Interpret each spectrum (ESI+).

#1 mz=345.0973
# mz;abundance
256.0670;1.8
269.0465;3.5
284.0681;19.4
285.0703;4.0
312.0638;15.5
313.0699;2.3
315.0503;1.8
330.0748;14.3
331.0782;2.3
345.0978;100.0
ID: Likely formula C18H16O7 ([M+H]+, ion C18H17O7+). It comes off at 4.9 min.
Ranked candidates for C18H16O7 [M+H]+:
- Cirsilineol, COc1cc(-c2cc(=O)c3c(O)c(OC)c(OC)cc3o2)ccc1O 50%
- Eupatorin, COc1ccc(-c2cc(=O)c3c(O)c(OC)c(OC)cc3o2)cc1O 31%
- none of these 19%
Assigned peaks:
- 345.0978: C18H17O7+ (precursor)
- 315.0503: C16H11O7+ loss of C2H6
- 269.0465: C15H9O5+ loss of C3H8O2

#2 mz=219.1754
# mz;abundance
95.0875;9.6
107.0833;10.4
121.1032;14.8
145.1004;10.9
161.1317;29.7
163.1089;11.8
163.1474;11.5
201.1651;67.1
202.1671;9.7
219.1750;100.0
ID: Ion formula C15H23O+; adduct and structure open. It comes off at 8.1 min.
Ranked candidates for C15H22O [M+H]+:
- 3,7(11)-Acoradiene, CC1=CCC2(CC1=O)C(=C(C)C)CCC2C 10%
- Nootkatone, C=C(C)C1CCC2=CC(=O)CC(C)C2(C)C1 4%
- alpha-Cyperone, C=C(C)C1CCC2(C)CCC(=O)C(C)=C2C1 4%
- none of these 82%
Assigned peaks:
- 219.1750: C15H23O+ (precursor)
- 201.1651: C15H21+ loss of H2O
- 163.1474: C12H19+ loss of C3H4O
- 161.1317: C12H17+ loss of C3H6O
- 145.1004: C11H13+ loss of C4H10O

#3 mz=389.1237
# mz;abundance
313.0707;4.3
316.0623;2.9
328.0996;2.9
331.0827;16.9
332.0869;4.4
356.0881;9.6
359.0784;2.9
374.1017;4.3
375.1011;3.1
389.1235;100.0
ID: Artemetin, COc1ccc(-c2oc3cc(OC)c(OC)c(O)c3c(=O)c2OC)cc1OC or a close isomer (C20H20O8, [M+H]+). It comes off at 5.3 min.
Ranked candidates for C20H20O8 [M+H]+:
- Artemetin, COc1ccc(-c2oc3cc(OC)c(OC)c(O)c3c(=O)c2OC)cc1OC 21%
- none of these 79%
Assigned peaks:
- 389.1235: C20H21O8+ (precursor)
- 359.0784: C18H15O8+ loss of C2H6
- 331.0827: C17H15O7+ loss of C3H6O
- 313.0707: C17H13O6+ loss of C3H8O2

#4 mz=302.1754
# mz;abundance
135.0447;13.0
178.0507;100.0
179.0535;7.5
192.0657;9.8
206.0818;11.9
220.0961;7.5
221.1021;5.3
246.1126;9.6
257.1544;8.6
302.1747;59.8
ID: Likely formula C18H23NO3 ([M+H]+, ion C18H24NO3+). It comes off at 6.7 min.
Assigned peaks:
- 302.1747: C18H24NO3+ (precursor)
- 257.1544: C17H21O2+ loss of CH3NO
- 246.1126: C14H16NO3+ loss of C4H8
- 220.0961: C12H14NO3+ loss of C6H10
- 206.0818: C11H12NO3+ loss of C7H12
- 192.0657: C10H10NO3+ loss of C8H14
- 178.0507: C9H8NO3+ loss of C9H16
- 135.0447: C8H7O2+ loss of C10H17NO

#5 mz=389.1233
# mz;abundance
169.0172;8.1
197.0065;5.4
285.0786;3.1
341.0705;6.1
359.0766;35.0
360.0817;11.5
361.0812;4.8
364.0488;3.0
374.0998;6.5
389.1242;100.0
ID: Likely formula C20H20O8 ([M+H]+, ion C20H21O8+). Class: Flavonoids. It comes off at 4.4 min.
Ranked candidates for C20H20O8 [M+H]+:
- UNII-8YB4C23QVN, COc1ccc(-c2cc(=O)c3c(OC)c(OC)c(O)c(OC)c3o2)cc1OC 20%
- 5-Demethylnobiletin, COc1ccc(-c2cc(=O)c3c(O)c(OC)c(OC)c(OC)c3o2)cc1OC 6%
- none of these 74%
Assigned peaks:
- 389.1242: C20H21O8+ (precursor)
- 359.0766: C18H15O8+ loss of C2H6
- 197.0065: C8H5O6+ loss of C12H16O2

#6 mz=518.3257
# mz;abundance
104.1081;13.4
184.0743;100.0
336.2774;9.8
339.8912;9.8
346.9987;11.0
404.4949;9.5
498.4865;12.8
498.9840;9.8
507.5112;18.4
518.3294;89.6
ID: LPC 18:3, C26H48NO7P, [M+H]+; lysophosphatidylcholine by its class-specific fragments. It comes off at 6.5 min.
Assigned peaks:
- 518.3294: C26H49NO7P+ (precursor)
- 104.1081: C5H14NO+

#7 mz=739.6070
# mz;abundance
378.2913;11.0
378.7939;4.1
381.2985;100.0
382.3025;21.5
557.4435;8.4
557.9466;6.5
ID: Ion formula C42H84NaO8+; adduct and structure open. It comes off at 10.4 min.
Assigned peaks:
- 557.4435: C32H61O7+ loss of C10H23NaO

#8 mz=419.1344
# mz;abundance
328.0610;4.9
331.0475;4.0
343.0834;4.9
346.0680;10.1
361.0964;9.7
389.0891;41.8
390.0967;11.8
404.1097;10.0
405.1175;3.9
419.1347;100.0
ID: Likely formula C21H22O9 ([M+H]+, ion C21H23O9+). It comes off at 5.7 min.
Assigned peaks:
- 419.1347: C21H23O9+ (precursor)
- 405.1175: C20H21O9+ loss of CH2
- 389.0891: C19H17O9+ loss of C2H6
- 343.0834: C18H15O7+ loss of C3H8O2
- 331.0475: C16H11O8+ loss of C5H12O

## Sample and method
Species: Citrus sinensis
MS platform: maXis 4G
Preparation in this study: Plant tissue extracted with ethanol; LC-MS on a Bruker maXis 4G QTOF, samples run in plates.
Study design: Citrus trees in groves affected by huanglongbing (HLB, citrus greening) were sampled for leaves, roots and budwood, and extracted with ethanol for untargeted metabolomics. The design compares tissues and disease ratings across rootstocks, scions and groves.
Genotype: rootstock: Swingle
Strain: Hamlin
Hlb disease rating: 3
Material: Leaf
Project: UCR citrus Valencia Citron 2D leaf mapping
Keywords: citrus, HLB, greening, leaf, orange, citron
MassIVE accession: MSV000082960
